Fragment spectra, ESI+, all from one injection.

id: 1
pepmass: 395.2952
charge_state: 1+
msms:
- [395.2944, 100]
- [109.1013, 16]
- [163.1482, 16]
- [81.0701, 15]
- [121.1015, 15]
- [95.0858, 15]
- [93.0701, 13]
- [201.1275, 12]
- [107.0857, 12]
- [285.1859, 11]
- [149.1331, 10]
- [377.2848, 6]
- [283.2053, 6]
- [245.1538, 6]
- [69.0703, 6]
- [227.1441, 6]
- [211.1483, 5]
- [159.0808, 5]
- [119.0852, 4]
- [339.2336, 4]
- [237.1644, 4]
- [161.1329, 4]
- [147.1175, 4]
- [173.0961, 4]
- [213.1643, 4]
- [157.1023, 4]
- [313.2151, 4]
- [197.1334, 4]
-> Best ion formula, uncertain: C27H39O2+. Confidence 0.76. RT 281 s.
Peaks: 69.0703 C5H9+; 81.0701 C6H9+; 93.0701 C7H9+; 95.0858 C7H11+; 107.0857 C8H11+; 109.1013 C8H13+; 119.0852 C9H11+; 121.1015 C9H13+; 147.1175 C11H15+; 149.1331 C11H17+; 157.1023 C12H13+; 159.0808 C11H11O+; 161.1329 C12H17+; 163.1482 C12H19+; 173.0961 C12H13O+; 197.1334 C15H17+; 201.1275 C14H17O+; 211.1483 C16H19+; 213.1643 C16H21+; 227.1441 C16H19O+; 237.1644 C18H21+; 245.1538 C16H21O2+; 283.2053 C20H27O+; 285.1859 C19H25O2+; 339.2336 C23H31O2+ (loss of C4H8); 377.2848 C27H37O+ (loss of H2O); 395.2944 C27H39O2+ precursor

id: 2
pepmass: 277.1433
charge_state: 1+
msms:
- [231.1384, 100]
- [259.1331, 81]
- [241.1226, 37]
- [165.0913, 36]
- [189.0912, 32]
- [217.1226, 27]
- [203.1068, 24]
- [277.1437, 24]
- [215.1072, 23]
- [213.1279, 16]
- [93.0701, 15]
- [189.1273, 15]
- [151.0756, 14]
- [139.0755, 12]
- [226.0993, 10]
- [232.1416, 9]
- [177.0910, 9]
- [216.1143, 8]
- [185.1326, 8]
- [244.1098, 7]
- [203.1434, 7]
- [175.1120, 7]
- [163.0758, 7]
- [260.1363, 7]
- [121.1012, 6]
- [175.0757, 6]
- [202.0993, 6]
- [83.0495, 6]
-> Ion C16H21O4+, likely [M+H]+ of C16H20O4; structure open. Confidence 0.85. RT 249 s.
Chance of each structure: CC1=C(C)C(=O)C(CCC2(C)CCC(=O)O2)=C(C)C1=O as [M+H]+ (0.21); CC(=CCC1=C(C)C(=O)C(C)=C(C)C1=O)CCC(=O)O as [M+H]+ (0.16); Tocopheronic acid, CC1=C(C)C(=O)C(CCC(C)(O)CCC(=O)O)=C(C)C1=O as [M+H-H2O]+ (0.07); none of these (0.56)
Peaks: 83.0495 C5H7O+; 93.0701 C7H9+; 121.1012 C9H13+; 139.0755 C8H11O2+; 151.0756 C9H11O2+; 163.0758 C10H11O2+; 165.0913 C10H13O2+; 175.0757 C11H11O2+; 175.1120 C12H15O+; 177.0910 C11H13O2+; 185.1326 C14H17+ (loss of C2H4O4); 189.0912 C12H13O2+ (loss of C4H8O2); 189.1273 C13H17O+ (loss of C3H4O3); 203.1068 C13H15O2+ (loss of C3H6O2); 203.1434 C14H19O+ (loss of C2H2O3); 213.1279 C15H17O+ (loss of CH2O2 + H2O); 215.1072 C14H15O2+ (loss of C2H6O2); 217.1226 C14H17O2+ (loss of C2H4O2); 226.0993 C15H14O2+•; 231.1384 C15H19O2+ (loss of CH2O2); 241.1226 C16H17O2+ (loss of 2 H2O); 259.1331 C16H19O3+ (loss of H2O); 277.1437 C16H21O4+ precursor

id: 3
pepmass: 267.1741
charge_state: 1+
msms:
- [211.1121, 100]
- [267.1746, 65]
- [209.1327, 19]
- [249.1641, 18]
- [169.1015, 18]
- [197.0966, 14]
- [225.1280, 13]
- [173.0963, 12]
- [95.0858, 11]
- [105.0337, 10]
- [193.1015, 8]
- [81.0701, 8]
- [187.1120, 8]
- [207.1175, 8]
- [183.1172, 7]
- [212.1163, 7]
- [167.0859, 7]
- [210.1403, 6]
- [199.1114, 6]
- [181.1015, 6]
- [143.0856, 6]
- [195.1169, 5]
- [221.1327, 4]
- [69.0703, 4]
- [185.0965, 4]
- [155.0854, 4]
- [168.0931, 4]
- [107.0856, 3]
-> Composition C19H23O+; not identified further. Confidence 0.99. RT 240 s.
Peaks: 69.0703 C5H9+; 81.0701 C6H9+; 95.0858 C7H11+; 105.0337 C7H5O+; 143.0856 C11H11+; 167.0859 C13H11+; 169.1015 C13H13+ (loss of C6H10O); 173.0963 C12H13O+ (loss of C7H10); 181.1015 C14H13+ (loss of C5H10O); 183.1172 C14H15+ (loss of C5H8O); 187.1120 C13H15O+ (loss of C6H8); 193.1015 C15H13+ (loss of C4H10O); 195.1169 C15H15+ (loss of C4H8O); 197.0966 C14H13O+ (loss of C5H10); 199.1114 C14H15O+ (loss of C5H8); 207.1175 C16H15+ (loss of C3H8O); 209.1327 C16H17+ (loss of C3H6O); 211.1121 C15H15O+ (loss of C4H8); 221.1327 C17H17+ (loss of C2H6O); 225.1280 C16H17O+ (loss of C3H6); 249.1641 C19H21+ (loss of H2O); 267.1746 C19H23O+ precursor

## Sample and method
Sample origin: Rattus norvegicus
Mass spectrometer: Q Exactive
Preparation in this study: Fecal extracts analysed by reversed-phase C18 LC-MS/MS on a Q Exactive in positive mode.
This injection: material: feces; treatment: control diet; setting: normal light-dark cycle
Title: ONR Primary - Rat - fecal
Tags: ONR, Stool, metabolomics, sleep, GNPS
